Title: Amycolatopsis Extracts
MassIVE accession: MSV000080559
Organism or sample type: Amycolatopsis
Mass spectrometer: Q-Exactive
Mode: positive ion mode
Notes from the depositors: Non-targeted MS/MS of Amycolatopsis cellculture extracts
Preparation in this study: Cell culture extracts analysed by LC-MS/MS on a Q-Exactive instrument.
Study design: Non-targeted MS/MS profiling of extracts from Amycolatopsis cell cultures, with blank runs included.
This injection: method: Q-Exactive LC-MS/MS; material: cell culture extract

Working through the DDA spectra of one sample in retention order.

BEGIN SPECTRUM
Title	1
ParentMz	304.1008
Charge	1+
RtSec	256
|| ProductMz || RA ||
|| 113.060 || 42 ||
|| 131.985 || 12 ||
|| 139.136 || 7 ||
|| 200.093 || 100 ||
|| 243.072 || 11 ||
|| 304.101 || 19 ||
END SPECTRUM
Unassigned.

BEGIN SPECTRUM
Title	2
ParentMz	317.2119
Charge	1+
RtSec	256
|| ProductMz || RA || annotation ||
|| 101.060 || 54 || C5H9O2+ ||
|| 111.044 || 66 || C6H7O2+ ||
|| 129.055 || 50 || C6H9O3+ ||
|| 135.117 || 42 || C10H15+ ||
|| 147.065 || 38 ||  ||
|| 153.127 || 39 || C10H17O+ ||
|| 163.111 || 23 || C11H15O+ ||
|| 171.137 || 25 || C10H19O2+ ||
|| 253.158 || 20 || C18H21O+ (C2H8O2 lost) ||
|| 253.196 || 41 || C19H25+ (CH2O2 + H2O lost) ||
|| 271.206 || 100 || C19H27O+ (CH2O2 lost) ||
|| 299.167 || 35 ||  ||
|| 299.197 || 37 ||  ||
|| 317.211 || 98 || C20H29O3+ (precursor) ||
END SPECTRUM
Composition C20H29O3+; not identified further. (p = 0.99)

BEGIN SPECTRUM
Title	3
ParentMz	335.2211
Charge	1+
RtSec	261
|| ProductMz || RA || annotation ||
|| 109.101 || 10 || C8H13+ ||
|| 121.101 || 12 || C9H13+ ||
|| 123.117 || 8 || C9H15+ ||
|| 147.117 || 11 || C11H15+ ||
|| 173.096 || 17 || C12H13O+ ||
|| 207.138 || 7 || C13H19O2+ ||
|| 215.143 || 10 || C15H19O+ ||
|| 219.102 || 40 || C13H15O3+ ||
|| 243.211 || 12 || C18H27+ (C2H4O4 lost) ||
|| 253.195 || 11 || C19H25+ (CH6O4 lost) ||
|| 271.205 || 100 || C19H27O+ (CH2O2 + H2O lost) ||
|| 289.216 || 71 || C19H29O2+ (CH2O2 lost) ||
|| 317.211 || 12 || C20H29O3+ (H2O lost) ||
|| 335.221 || 25 || C20H31O4+ (precursor) ||
END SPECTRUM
C20H31O4+; most likely C20H30O4 as [M+H]+. No structure assigned. (p = 0.87)
